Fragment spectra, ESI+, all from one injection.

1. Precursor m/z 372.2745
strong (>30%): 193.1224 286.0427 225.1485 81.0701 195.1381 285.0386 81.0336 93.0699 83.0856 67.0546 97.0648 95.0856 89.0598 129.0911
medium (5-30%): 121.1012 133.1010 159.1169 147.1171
Ion C20H38NO5+, likely [M+NH4]+ of C20H34O5; structure open. (p = 0.95). RT 4.1 min.
Peak assignments: 225.1485: C13H21O3+ (C7H17NO2 lost) | 195.1381: C12H19O2+ (C8H19NO3 lost) | 193.1224: C12H17O2+ (C8H21NO3 lost) | 159.1169: C12H15+ | 147.1171: C11H15+ | 133.1010: C10H13+ | 129.0911: C7H13O2+ | 121.1012: C9H13+ | 97.0648: C6H9O+ | 95.0856: C7H11+ | 93.0699: C7H9+ | 83.0856: C6H11+ | 81.0701: C6H9+ | 81.0336: C5H5O+ | 67.0546: C5H7+

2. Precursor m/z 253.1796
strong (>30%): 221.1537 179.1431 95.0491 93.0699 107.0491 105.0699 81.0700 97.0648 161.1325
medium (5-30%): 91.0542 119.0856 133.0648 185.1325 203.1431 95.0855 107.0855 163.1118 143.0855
Ion C15H25O3+, likely [M+H]+ of C15H24O3; structure open. (p = 0.76). RT 4.1 min.
Peak assignments: 221.1537: C14H21O2+ (CH4O lost) | 203.1431: C14H19O+ (CH6O2 lost) | 185.1325: C14H17+ (CH8O3 lost) | 179.1431: C12H19O+ (C3H6O2 lost) | 163.1118: C11H15O+ (C4H10O2 lost) | 161.1325: C12H17+ (C3H8O3 lost) | 133.0648: C9H9O+ (C6H16O2 lost) | 119.0856: C9H11+ (C6H14O3 lost) | 107.0855: C8H11+ (C7H14O3 lost) | 107.0491: C7H7O+ (C8H18O2 lost) | 105.0699: C8H9+ (C7H16O3 lost) | 97.0648: C6H9O+ (C9H16O2 lost) | 95.0855: C7H11+ (C8H14O3 lost) | 95.0491: C6H7O+ (C9H18O2 lost) | 93.0699: C7H9+ (C8H16O3 lost) | 91.0542: C7H7+ (C8H18O3 lost) | 81.0700: C6H9+ (C9H16O3 lost)

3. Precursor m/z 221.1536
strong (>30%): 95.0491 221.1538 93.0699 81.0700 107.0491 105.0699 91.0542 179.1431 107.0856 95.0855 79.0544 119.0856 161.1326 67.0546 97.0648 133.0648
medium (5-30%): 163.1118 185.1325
Composition C14H21O2+; not identified further. (p = 1.00) Possibly an in-source product of scan 2. RT 4.2 min.
Peak assignments: 221.1538: C14H21O2+ precursor | 185.1325: C14H17+ (2 H2O lost) | 179.1431: C12H19O+ (C2H2O lost) | 163.1118: C11H15O+ (C3H6O lost) | 161.1326: C12H17+ (C2H4O2 lost) | 133.0648: C9H9O+ (C5H12O lost) | 119.0856: C9H11+ (C5H10O2 lost) | 107.0856: C8H11+ (C6H10O2 lost) | 107.0491: C7H7O+ (C7H14O lost) | 105.0699: C8H9+ (C6H12O2 lost) | 97.0648: C6H9O+ (C8H12O lost) | 95.0855: C7H11+ (C7H10O2 lost) | 95.0491: C6H7O+ (C8H14O lost) | 93.0699: C7H9+ (C7H12O2 lost) | 91.0542: C7H7+ (C7H14O2 lost) | 81.0700: C6H9+ (C8H12O2 lost) | 79.0544: C6H7+ (C8H14O2 lost) | 67.0546: C5H7+ (C9H14O2 lost)

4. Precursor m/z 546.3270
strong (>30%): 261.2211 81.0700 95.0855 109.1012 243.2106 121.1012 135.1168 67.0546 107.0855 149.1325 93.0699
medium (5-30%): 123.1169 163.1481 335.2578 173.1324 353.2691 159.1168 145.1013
Ion C27H48NO10+, likely [M+NH4]+ of C27H44O10; structure open. (p = 0.99). RT 4.2 min.
Ranked candidates for C27H44O10 [M+NH4]+: CCC=CCC=CCC=CCCCCCCCC(=O)OCC(O)COC1OC(C(=O)O)C(O)C(O)C1O (in silico) 0.13 | other 0.87
Peak assignments: 353.2691: C21H37O4+ (C6H11NO6 lost) | 335.2578: C21H35O3+ | 261.2211: C18H29O+ | 243.2106: C18H27+ | 173.1324: C13H17+ | 163.1481: C12H19+ | 159.1168: C12H15+ | 149.1325: C11H17+ | 145.1013: C11H13+ | 135.1168: C10H15+ | 123.1169: C9H15+ | 121.1012: C9H13+ | 109.1012: C8H13+ | 107.0855: C8H11+ | 95.0855: C7H11+ | 93.0699: C7H9+ | 81.0700: C6H9+ | 67.0546: C5H7+

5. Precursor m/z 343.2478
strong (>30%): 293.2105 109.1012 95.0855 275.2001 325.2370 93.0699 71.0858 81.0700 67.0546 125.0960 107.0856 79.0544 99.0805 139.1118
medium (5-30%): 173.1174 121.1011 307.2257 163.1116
Tentative composition C19H35O5+. (p = 0.50). RT 4.2 min.
Peak assignments: 325.2370: C19H33O4+ (H2O lost) | 307.2257: C19H31O3+ (2 H2O lost) | 293.2105: C18H29O3+ (CH6O2 lost) | 275.2001: C18H27O2+ (CH8O3 lost) | 173.1174: C9H17O3+ (C10H18O2 lost) | 163.1116: C11H15O+ (C8H20O4 lost) | 139.1118: C9H15O+ | 125.0960: C8H13O+ | 121.1011: C9H13+ | 109.1012: C8H13+ | 107.0856: C8H11+ | 99.0805: C6H11O+ | 95.0855: C7H11+ | 93.0699: C7H9+ | 81.0700: C6H9+ | 79.0544: C6H7+ | 71.0858: C5H11+ | 67.0546: C5H7+

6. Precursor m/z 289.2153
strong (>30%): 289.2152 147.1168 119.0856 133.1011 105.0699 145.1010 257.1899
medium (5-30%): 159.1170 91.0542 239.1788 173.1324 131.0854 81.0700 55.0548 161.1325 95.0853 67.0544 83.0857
Composition C19H29O2+; not identified further. (p = 1.00). RT 4.2 min.
Peak assignments: 289.2152: C19H29O2+ precursor | 257.1899: C18H25O+ (CH4O lost) | 239.1788: C18H23+ (CH6O2 lost) | 173.1324: C13H17+ (C6H12O2 lost) | 161.1325: C12H17+ (C7H12O2 lost) | 159.1170: C12H15+ (C7H14O2 lost) | 147.1168: C11H15+ (C8H14O2 lost) | 145.1010: C11H13+ (C8H16O2 lost) | 133.1011: C10H13+ (C9H16O2 lost) | 131.0854: C10H11+ (C9H18O2 lost) | 119.0856: C9H11+ (C10H18O2 lost) | 105.0699: C8H9+ (C11H20O2 lost) | 95.0853: C7H11+ (C12H18O2 lost) | 91.0542: C7H7+ (C12H22O2 lost) | 83.0857: C6H11+ | 81.0700: C6H9+ | 67.0544: C5H7+ | 55.0548: C4H7+

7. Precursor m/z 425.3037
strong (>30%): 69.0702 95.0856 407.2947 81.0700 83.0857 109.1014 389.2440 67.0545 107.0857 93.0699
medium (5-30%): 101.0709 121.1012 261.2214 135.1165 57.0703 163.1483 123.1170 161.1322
Composition C28H41O3+; not identified further. (p = 0.92). RT 4.3 min.
Peak assignments: 407.2947: C28H39O2+ (H2O lost) | 261.2214: C18H29O+ (C10H12O2 lost) | 163.1483: C12H19+ | 161.1322: C12H17+ | 135.1165: C10H15+ | 123.1170: C9H15+ | 121.1012: C9H13+ | 109.1014: C8H13+ | 107.0857: C8H11+ | 95.0856: C7H11+ | 93.0699: C7H9+ | 83.0857: C6H11+ | 81.0700: C6H9+ | 69.0702: C5H9+ | 67.0545: C5H7+ | 57.0703: C4H9+

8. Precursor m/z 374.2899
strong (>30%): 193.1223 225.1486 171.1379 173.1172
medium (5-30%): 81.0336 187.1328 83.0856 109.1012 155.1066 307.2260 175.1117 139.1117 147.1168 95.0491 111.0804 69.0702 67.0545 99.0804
Ion C20H40NO5+, likely [M+NH4]+ of C20H36O5; structure open. (p = 0.97). RT 4.3 min.
Peak assignments: 307.2260: C19H31O3+ (CH9NO2 lost) | 193.1223: C12H17O2+ (C8H23NO3 lost) | 187.1328: C10H19O3+ (C10H21NO2 lost) | 175.1117: C12H15O+ (C8H25NO4 lost) | 173.1172: C9H17O3+ | 171.1379: C10H19O2+ | 155.1066: C9H15O2+ | 147.1168: C11H15+ | 139.1117: C9H15O+ | 111.0804: C7H11O+ | 109.1012: C8H13+ | 99.0804: C6H11O+ | 95.0491: C6H7O+ | 83.0856: C6H11+ | 81.0336: C5H5O+ | 69.0702: C5H9+ | 67.0545: C5H7+

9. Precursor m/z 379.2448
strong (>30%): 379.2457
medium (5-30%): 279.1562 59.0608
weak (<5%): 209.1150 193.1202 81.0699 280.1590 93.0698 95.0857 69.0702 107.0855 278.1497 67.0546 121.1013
Ion C20H36NaO5+, likely [M+Na]+ of C20H36O5; structure open. (p = 0.96). RT 4.3 min.
Peak assignments: 379.2457: C20H36NaO5+ precursor | 279.1562: C14H24NaO4+ (C6H12O lost) | 209.1150: C10H18NaO3+ (C10H18O2 lost) | 193.1202: C10H18NaO2+ (C10H18O3 lost) | 121.1013: C9H13+ | 107.0855: C8H11+ | 95.0857: C7H11+ | 93.0698: C7H9+ | 81.0699: C6H9+ | 69.0702: C5H9+ | 67.0546: C5H7+

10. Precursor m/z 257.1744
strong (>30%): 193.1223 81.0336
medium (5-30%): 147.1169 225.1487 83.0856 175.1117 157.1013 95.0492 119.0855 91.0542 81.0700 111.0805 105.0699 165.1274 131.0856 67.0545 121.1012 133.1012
Ion C14H25O4+, likely [M+H]+ of C14H24O4; structure open. (p = 0.92). RT 4.3 min.
Peak assignments: 225.1487: C13H21O3+ (CH4O lost) | 193.1223: C12H17O2+ (C2H8O2 lost) | 175.1117: C12H15O+ (C2H10O3 lost) | 165.1274: C11H17O+ (C3H8O3 lost) | 157.1013: C12H13+ (C2H12O4 lost) | 147.1169: C11H15+ (C3H10O4 lost) | 133.1012: C10H13+ (C4H12O4 lost) | 131.0856: C10H11+ (C4H14O4 lost) | 121.1012: C9H13+ (C5H12O4 lost) | 119.0855: C9H11+ (C5H14O4 lost) | 111.0805: C7H11O+ (C7H14O3 lost) | 105.0699: C8H9+ (C6H16O4 lost) | 95.0492: C6H7O+ (C8H18O3 lost) | 91.0542: C7H7+ (C7H18O4 lost) | 83.0856: C6H11+ (C8H14O4 lost) | 81.0700: C6H9+ (C8H16O4 lost) | 81.0336: C5H5O+ (C9H20O3 lost) | 67.0545: C5H7+ (C9H18O4 lost)

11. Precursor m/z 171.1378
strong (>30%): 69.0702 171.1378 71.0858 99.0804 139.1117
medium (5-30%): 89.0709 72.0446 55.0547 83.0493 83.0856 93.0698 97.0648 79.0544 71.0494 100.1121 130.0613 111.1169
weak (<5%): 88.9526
Composition C10H19O2+; not identified further. (p = 1.00). RT 4.3 min.
Peak assignments: 171.1378: C10H19O2+ precursor | 139.1117: C9H15O+ (CH4O lost) | 111.1169: C8H15+ (C2H4O2 lost) | 99.0804: C6H11O+ (C4H8O lost) | 97.0648: C6H9O+ (C4H10O lost) | 93.0698: C7H9+ (C3H10O2 lost) | 83.0856: C6H11+ (C4H8O2 lost) | 83.0493: C5H7O+ (C5H12O lost) | 79.0544: C6H7+ (C4H12O2 lost) | 71.0858: C5H11+ (C5H8O2 lost) | 71.0494: C4H7O+ (C6H12O lost) | 69.0702: C5H9+ (C5H10O2 lost) | 55.0547: C4H7+ (C6H12O2 lost)

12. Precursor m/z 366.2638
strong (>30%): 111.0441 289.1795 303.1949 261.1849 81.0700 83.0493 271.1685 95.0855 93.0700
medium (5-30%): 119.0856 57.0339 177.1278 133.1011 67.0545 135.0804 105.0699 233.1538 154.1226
Composition C21H36NO4+; not identified further. (p = 0.94). RT 4.3 min.
Peak assignments: 303.1949: C19H27O3+ (C2H9NO lost) | 289.1795: C18H25O3+ (C3H11NO lost) | 271.1685: C18H23O2+ (C3H13NO2 lost) | 261.1849: C17H25O2+ (C4H11NO2 lost) | 233.1538: C15H21O2+ (C6H15NO2 lost) | 177.1278: C12H17O+ (C9H19NO3 lost) | 154.1226: C9H16NO+ | 135.0804: C9H11O+ | 133.1011: C10H13+ | 119.0856: C9H11+ | 111.0441: C6H7O2+ | 105.0699: C8H9+ | 95.0855: C7H11+ | 93.0700: C7H9+ | 83.0493: C5H7O+ | 81.0700: C6H9+ | 67.0545: C5H7+ | 57.0339: C3H5O+

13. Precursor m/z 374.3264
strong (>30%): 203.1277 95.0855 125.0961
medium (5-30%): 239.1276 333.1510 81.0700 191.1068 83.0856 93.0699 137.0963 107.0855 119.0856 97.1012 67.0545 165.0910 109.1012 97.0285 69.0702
Ion C21H44NO4+, likely [M+NH4]+ of C21H40O4; structure open. (p = 0.92). RT 4.4 min.
Peak assignments: 203.1277: C10H19O4+ (C11H25N lost) | 165.0910: C10H13O2+ | 137.0963: C9H13O+ | 125.0961: C8H13O+ | 119.0856: C9H11+ | 109.1012: C8H13+ | 107.0855: C8H11+ | 97.1012: C7H13+ | 97.0285: C5H5O2+ | 95.0855: C7H11+ | 93.0699: C7H9+ | 83.0856: C6H11+ | 81.0700: C6H9+ | 69.0702: C5H9+ | 67.0545: C5H7+

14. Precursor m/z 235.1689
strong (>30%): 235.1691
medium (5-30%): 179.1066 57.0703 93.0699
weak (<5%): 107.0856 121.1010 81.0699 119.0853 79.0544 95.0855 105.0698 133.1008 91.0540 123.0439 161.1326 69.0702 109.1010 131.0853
Composition C15H23O2+; not identified further. (p = 1.00). RT 4.4 min.
Peak assignments: 235.1691: C15H23O2+ precursor | 179.1066: C11H15O2+ (C4H8 lost) | 161.1326: C12H17+ (C3H6O2 lost) | 133.1008: C10H13+ (C5H10O2 lost) | 131.0853: C10H11+ (C5H12O2 lost) | 123.0439: C7H7O2+ (C8H16 lost) | 121.1010: C9H13+ (C6H10O2 lost) | 119.0853: C9H11+ (C6H12O2 lost) | 109.1010: C8H13+ (C7H10O2 lost) | 107.0856: C8H11+ (C7H12O2 lost) | 105.0698: C8H9+ (C7H14O2 lost) | 95.0855: C7H11+ (C8H12O2 lost) | 93.0699: C7H9+ (C8H14O2 lost) | 91.0540: C7H7+ (C8H16O2 lost) | 81.0699: C6H9+ (C9H14O2 lost) | 79.0544: C6H7+ (C9H16O2 lost) | 69.0702: C5H9+ (C10H14O2 lost) | 57.0703: C4H9+ (C11H14O2 lost)

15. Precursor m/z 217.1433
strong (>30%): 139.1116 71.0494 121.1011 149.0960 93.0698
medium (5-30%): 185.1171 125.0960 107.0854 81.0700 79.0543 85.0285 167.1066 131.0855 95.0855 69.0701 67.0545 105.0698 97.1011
Ion C11H21O4+, likely [M+H]+ of C11H20O4; structure open. (p = 0.95). RT 4.4 min.
Peak assignments: 185.1171: C10H17O3+ (CH4O lost) | 167.1066: C10H15O2+ (CH6O2 lost) | 149.0960: C10H13O+ (CH8O3 lost) | 139.1116: C9H15O+ (C2H6O3 lost) | 131.0855: C10H11+ (CH10O4 lost) | 125.0960: C8H13O+ (C3H8O3 lost) | 121.1011: C9H13+ (C2H8O4 lost) | 107.0854: C8H11+ (C3H10O4 lost) | 105.0698: C8H9+ (C3H12O4 lost) | 97.1011: C7H13+ (C4H8O4 lost) | 95.0855: C7H11+ (C4H10O4 lost) | 93.0698: C7H9+ (C4H12O4 lost) | 85.0285: C4H5O2+ (C7H16O2 lost) | 81.0700: C6H9+ (C5H12O4 lost) | 79.0543: C6H7+ (C5H14O4 lost) | 71.0494: C4H7O+ (C7H14O3 lost) | 69.0701: C5H9+ (C6H12O4 lost) | 67.0545: C5H7+ (C6H14O4 lost)

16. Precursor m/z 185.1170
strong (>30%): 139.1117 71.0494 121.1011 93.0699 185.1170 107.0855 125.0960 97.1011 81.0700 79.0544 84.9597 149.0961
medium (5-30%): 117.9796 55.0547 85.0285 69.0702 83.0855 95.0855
Composition C10H17O3+; not identified further. (p = 1.00) May be an in-source fragment of scan 15. RT 4.4 min.
Peak assignments: 185.1170: C10H17O3+ precursor | 149.0961: C10H13O+ (2 H2O lost) | 139.1117: C9H15O+ (CH2O2 lost) | 125.0960: C8H13O+ (C2H4O2 lost) | 121.1011: C9H13+ (CH2O2 + H2O lost) | 107.0855: C8H11+ (C2H6O3 lost) | 97.1011: C7H13+ (C3H4O3 lost) | 95.0855: C7H11+ (C3H6O3 lost) | 93.0699: C7H9+ (C3H8O3 lost) | 85.0285: C4H5O2+ (C6H12O lost) | 83.0855: C6H11+ (C4H6O3 lost) | 81.0700: C6H9+ (C4H8O3 lost) | 79.0544: C6H7+ (C4H10O3 lost) | 71.0494: C4H7O+ (C6H10O2 lost) | 69.0702: C5H9+ (C5H8O3 lost) | 55.0547: C4H7+ (C6H10O3 lost)

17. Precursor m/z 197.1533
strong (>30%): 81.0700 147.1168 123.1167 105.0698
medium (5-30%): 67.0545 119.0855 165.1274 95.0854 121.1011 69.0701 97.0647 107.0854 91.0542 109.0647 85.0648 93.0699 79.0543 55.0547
Composition C12H21O2+; not identified further. (p = 1.00). RT 4.4 min.
Peak assignments: 165.1274: C11H17O+ (CH4O lost) | 147.1168: C11H15+ (CH6O2 lost) | 123.1167: C9H15+ (C3H6O2 lost) | 121.1011: C9H13+ (C3H8O2 lost) | 119.0855: C9H11+ (C3H10O2 lost) | 109.0647: C7H9O+ (C5H12O lost) | 107.0854: C8H11+ (C4H10O2 lost) | 105.0698: C8H9+ (C4H12O2 lost) | 97.0647: C6H9O+ (C6H12O lost) | 95.0854: C7H11+ (C5H10O2 lost) | 93.0699: C7H9+ (C5H12O2 lost) | 91.0542: C7H7+ (C5H14O2 lost) | 85.0648: C5H9O+ (C7H12O lost) | 81.0700: C6H9+ (C6H12O2 lost) | 79.0543: C6H7+ (C6H14O2 lost) | 69.0701: C5H9+ (C7H12O2 lost) | 67.0545: C5H7+ (C7H14O2 lost) | 55.0547: C4H7+ (C8H14O2 lost)

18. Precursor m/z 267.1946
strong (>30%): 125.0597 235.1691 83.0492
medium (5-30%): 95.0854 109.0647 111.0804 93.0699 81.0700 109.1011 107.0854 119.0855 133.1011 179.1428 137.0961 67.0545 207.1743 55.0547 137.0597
Composition C16H27O3+; not identified further. (p = 1.00). RT 4.4 min.
Peak assignments: 235.1691: C15H23O2+ (CH4O lost) | 207.1743: C14H23O+ (C2H4O2 lost) | 179.1428: C12H19O+ (C4H8O2 lost) | 137.0961: C9H13O+ (C7H14O2 lost) | 137.0597: C8H9O2+ (C8H18O lost) | 133.1011: C10H13+ (C6H14O3 lost) | 125.0597: C7H9O2+ (C9H18O lost) | 119.0855: C9H11+ (C7H16O3 lost) | 111.0804: C7H11O+ (C9H16O2 lost) | 109.1011: C8H13+ (C8H14O3 lost) | 109.0647: C7H9O+ (C9H18O2 lost) | 107.0854: C8H11+ (C8H16O3 lost) | 95.0854: C7H11+ (C9H16O3 lost) | 93.0699: C7H9+ (C9H18O3 lost) | 83.0492: C5H7O+ (C11H20O2 lost) | 81.0700: C6H9+ (C10H18O3 lost) | 67.0545: C5H7+ | 55.0547: C4H7+

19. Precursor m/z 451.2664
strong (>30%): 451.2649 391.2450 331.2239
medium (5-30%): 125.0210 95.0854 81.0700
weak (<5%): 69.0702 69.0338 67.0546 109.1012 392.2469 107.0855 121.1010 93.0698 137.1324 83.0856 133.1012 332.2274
Ion C23H40NaO7+, likely [M+Na]+ of C23H40O7; structure open. (p = 0.97). RT 4.4 min.
Peak assignments: 451.2649: C23H40NaO7+ precursor | 391.2450: C21H36NaO5+ (C2H4O2 lost) | 331.2239: C19H32NaO3+ (C4H8O4 lost) | 137.1324: C10H17+ | 133.1012: C10H13+ | 125.0210: C4H6NaO3+ | 121.1010: C9H13+ | 109.1012: C8H13+ | 107.0855: C8H11+ | 95.0854: C7H11+ | 93.0698: C7H9+ | 83.0856: C6H11+ | 81.0700: C6H9+ | 69.0702: C5H9+ | 69.0338: C4H5O+ | 67.0546: C5H7+

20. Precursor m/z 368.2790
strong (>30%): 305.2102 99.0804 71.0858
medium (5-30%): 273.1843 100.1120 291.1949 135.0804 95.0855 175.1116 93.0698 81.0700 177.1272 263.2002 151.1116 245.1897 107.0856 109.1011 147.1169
Tentative composition C21H38NO4+. (p = 0.63). RT 4.5 min.
Peak assignments: 305.2102: C19H29O3+ (C2H9NO lost) | 291.1949: C18H27O3+ (C3H11NO lost) | 273.1843: C18H25O2+ (C3H13NO2 lost) | 263.2002: C17H27O2+ (C4H11NO2 lost) | 177.1272: C12H17O+ (C9H21NO3 lost) | 175.1116: C12H15O+ (C9H23NO3 lost) | 151.1116: C10H15O+ | 147.1169: C11H15+ | 135.0804: C9H11O+ | 109.1011: C8H13+ | 107.0856: C8H11+ | 99.0804: C6H11O+ | 95.0855: C7H11+ | 93.0698: C7H9+ | 81.0700: C6H9+ | 71.0858: C5H11+

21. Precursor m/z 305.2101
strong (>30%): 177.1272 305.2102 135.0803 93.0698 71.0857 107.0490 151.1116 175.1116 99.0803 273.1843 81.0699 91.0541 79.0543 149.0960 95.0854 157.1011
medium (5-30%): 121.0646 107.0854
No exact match. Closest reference: FA 18:3;O2 ([M+H-H2O]+ 293.2111), shifted by +12.0000 (+C). Ion formula C19H29O3+. The formula is firmer than the structure. Possibly an in-source product of scan 20. RT 4.5 min.
Peak assignments: 305.2102: C19H29O3+ precursor | 177.1272: C12H17O+ (C7H12O2 lost) | 175.1116: C12H15O+ (C7H14O2 lost) | 157.1011: C12H13+ (C7H16O3 lost) | 149.0960: C10H13O+ (C9H16O2 lost) | 135.0803: C9H11O+ (C10H18O2 lost) | 121.0646: C8H9O+ (C11H20O2 lost) | 107.0854: C8H11+ (C11H18O3 lost) | 107.0490: C7H7O+ (C12H22O2 lost) | 99.0803: C6H11O+ | 95.0854: C7H11+ | 93.0698: C7H9+ | 91.0541: C7H7+ | 81.0699: C6H9+ | 79.0543: C6H7+ | 71.0857: C5H11+

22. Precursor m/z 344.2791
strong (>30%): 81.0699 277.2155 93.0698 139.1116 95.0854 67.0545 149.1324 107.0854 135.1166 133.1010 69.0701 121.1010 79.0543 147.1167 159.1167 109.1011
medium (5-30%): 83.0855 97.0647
Composition C19H38NO4+; not identified further. Class: Fatty Acyls. (p = 1.00). RT 4.5 min.
Peak assignments: 277.2155: C18H29O2+ (CH9NO2 lost) | 159.1167: C12H15+ (C7H23NO4 lost) | 149.1324: C11H17+ (C8H21NO4 lost) | 147.1167: C11H15+ (C8H23NO4 lost) | 139.1116: C9H15O+ | 135.1166: C10H15+ | 133.1010: C10H13+ | 121.1010: C9H13+ | 109.1011: C8H13+ | 107.0854: C8H11+ | 97.0647: C6H9O+ | 95.0854: C7H11+ | 93.0698: C7H9+ | 83.0855: C6H11+ | 81.0699: C6H9+ | 79.0543: C6H7+ | 69.0701: C5H9+ | 67.0545: C5H7+

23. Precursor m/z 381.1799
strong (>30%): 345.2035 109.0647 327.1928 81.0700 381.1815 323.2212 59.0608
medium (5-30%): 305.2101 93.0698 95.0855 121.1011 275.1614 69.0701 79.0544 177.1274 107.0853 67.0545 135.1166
Ion C19H31ClNaO4+, likely [M+Na]+ of C19H31ClO4; structure open. (p = 0.95). RT 4.5 min.
Peak assignments: 381.1815: C19H31ClNaO4+ precursor | 345.2035: C19H30NaO4+ (HCl lost) | 323.2212: C19H31O4+ (ClNa lost) | 275.1614: C15H24NaO3+ (C4H7ClO lost) | 177.1274: C12H17O+ | 135.1166: C10H15+ | 121.1011: C9H13+ | 109.0647: C7H9O+ | 107.0853: C8H11+ | 95.0855: C7H11+ | 93.0698: C7H9+ | 81.0700: C6H9+ | 79.0544: C6H7+ | 69.0701: C5H9+ | 67.0545: C5H7+

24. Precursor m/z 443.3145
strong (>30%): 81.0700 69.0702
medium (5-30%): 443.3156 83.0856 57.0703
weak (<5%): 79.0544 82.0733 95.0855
Composition C28H43O4+; not identified further. (p = 1.00). RT 4.5 min.
Peak assignments: 443.3156: C28H43O4+ precursor | 83.0856: C6H11+ | 81.0700: C6H9+ | 69.0702: C5H9+ | 57.0703: C4H9+

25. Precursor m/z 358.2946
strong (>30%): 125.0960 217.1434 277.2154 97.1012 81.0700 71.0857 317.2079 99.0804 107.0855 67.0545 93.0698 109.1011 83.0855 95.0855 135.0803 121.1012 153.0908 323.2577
Composition C20H40NO4+; not identified further. Class: Fatty Acyls. (p = 0.91). RT 4.5 min.
Peak assignments: 323.2577: C20H35O3+ (H2O + NH3 lost) | 277.2154: C18H29O2+ (C2H11NO2 lost) | 217.1434: C11H21O4+ (C9H19N lost) | 153.0908: C9H13O2+ | 135.0803: C9H11O+ | 125.0960: C8H13O+ | 121.1012: C9H13+ | 109.1011: C8H13+ | 107.0855: C8H11+ | 99.0804: C6H11O+ | 97.1012: C7H13+ | 95.0855: C7H11+ | 93.0698: C7H9+ | 83.0855: C6H11+ | 81.0700: C6H9+ | 71.0857: C5H11+ | 67.0545: C5H7+

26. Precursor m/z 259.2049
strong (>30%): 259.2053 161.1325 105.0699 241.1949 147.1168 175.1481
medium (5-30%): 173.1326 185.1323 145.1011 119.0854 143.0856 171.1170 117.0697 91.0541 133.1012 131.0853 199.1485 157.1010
Composition C18H27O+; not identified further. Class: Fatty Acyls. (p = 1.00). RT 4.5 min.
Peak assignments: 259.2053: C18H27O+ precursor | 241.1949: C18H25+ (H2O lost) | 199.1485: C15H19+ (C3H8O lost) | 185.1323: C14H17+ (C4H10O lost) | 175.1481: C13H19+ (C5H8O lost) | 173.1326: C13H17+ (C5H10O lost) | 171.1170: C13H15+ (C5H12O lost) | 161.1325: C12H17+ (C6H10O lost) | 157.1010: C12H13+ (C6H14O lost) | 147.1168: C11H15+ (C7H12O lost) | 145.1011: C11H13+ (C7H14O lost) | 143.0856: C11H11+ (C7H16O lost) | 133.1012: C10H13+ (C8H14O lost) | 131.0853: C10H11+ (C8H16O lost) | 119.0854: C9H11+ (C9H16O lost) | 117.0697: C9H9+ (C9H18O lost) | 105.0699: C8H9+ (C10H18O lost) | 91.0541: C7H7+ (C11H20O lost)

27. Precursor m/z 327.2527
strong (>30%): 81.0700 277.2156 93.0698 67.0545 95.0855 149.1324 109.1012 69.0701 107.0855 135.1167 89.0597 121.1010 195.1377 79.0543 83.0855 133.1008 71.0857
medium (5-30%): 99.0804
Ion C19H35O4+, likely [M+H]+ of C19H34O4; structure open. Class: Fatty Acyls. (p = 0.91). RT 4.6 min.
Ranked candidates for C19H34O4 [M+H]+: CCCCCC(=O)CCCC(=O)CCCCCCCC(=O)OC (in silico) 0.12 | other 0.88
Peak assignments: 277.2156: C18H29O2+ (CH6O2 lost) | 195.1377: C12H19O2+ (C7H16O2 lost) | 149.1324: C11H17+ (C8H18O4 lost) | 135.1167: C10H15+ (C9H20O4 lost) | 133.1008: C10H13+ (C9H22O4 lost) | 121.1010: C9H13+ | 109.1012: C8H13+ | 107.0855: C8H11+ | 99.0804: C6H11O+ | 95.0855: C7H11+ | 93.0698: C7H9+ | 83.0855: C6H11+ | 81.0700: C6H9+ | 79.0543: C6H7+ | 71.0857: C5H11+ | 69.0701: C5H9+ | 67.0545: C5H7+

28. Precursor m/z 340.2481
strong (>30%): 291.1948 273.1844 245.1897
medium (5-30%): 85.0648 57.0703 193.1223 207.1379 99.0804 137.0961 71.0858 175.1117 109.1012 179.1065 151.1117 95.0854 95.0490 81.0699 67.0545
Composition C19H34NO4+; not identified further. Class: Fatty Acyls. (p = 1.00). RT 4.6 min.
Peak assignments: 291.1948: C18H27O3+ (CH7NO lost) | 273.1844: C18H25O2+ (CH9NO2 lost) | 245.1897: C17H25O+ (C2H9NO3 lost) | 207.1379: C13H19O2+ (C6H15NO2 lost) | 193.1223: C12H17O2+ (C7H17NO2 lost) | 179.1065: C11H15O2+ (C8H19NO2 lost) | 175.1117: C12H15O+ (C7H19NO3 lost) | 151.1117: C10H15O+ (C9H19NO3 lost) | 137.0961: C9H13O+ | 109.1012: C8H13+ | 99.0804: C6H11O+ | 95.0854: C7H11+ | 95.0490: C6H7O+ | 85.0648: C5H9O+ | 81.0699: C6H9+ | 71.0858: C5H11+ | 67.0545: C5H7+ | 57.0703: C4H9+

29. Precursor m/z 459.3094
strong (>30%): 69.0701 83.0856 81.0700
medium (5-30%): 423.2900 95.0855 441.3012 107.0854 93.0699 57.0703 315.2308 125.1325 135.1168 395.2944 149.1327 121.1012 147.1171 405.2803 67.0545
Composition C28H43O5+; not identified further. Class: Steroids and steroid derivatives. (p = 1.00). RT 4.6 min.
Peak assignments: 441.3012: C28H41O4+ (H2O lost) | 423.2900: C28H39O3+ (2 H2O lost) | 405.2803: C28H37O2+ (3 H2O lost) | 395.2944: C27H39O2+ (CH2O2 + H2O lost) | 315.2308: C21H31O2+ (C7H12O3 lost) | 149.1327: C11H17+ | 147.1171: C11H15+ | 135.1168: C10H15+ | 125.1325: C9H17+ | 121.1012: C9H13+ | 107.0854: C8H11+ | 95.0855: C7H11+ | 93.0699: C7H9+ | 83.0856: C6H11+ | 81.0700: C6H9+ | 69.0701: C5H9+ | 67.0545: C5H7+ | 57.0703: C4H9+

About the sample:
Source given for the study: environmental samples
MS platform: Q Exactive
Study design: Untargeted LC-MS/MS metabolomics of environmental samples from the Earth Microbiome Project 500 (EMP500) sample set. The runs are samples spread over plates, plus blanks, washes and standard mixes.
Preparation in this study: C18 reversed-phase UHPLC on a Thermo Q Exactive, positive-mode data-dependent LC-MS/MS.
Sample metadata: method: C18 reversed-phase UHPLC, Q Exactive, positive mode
Study: EMP 500 Metabolomics
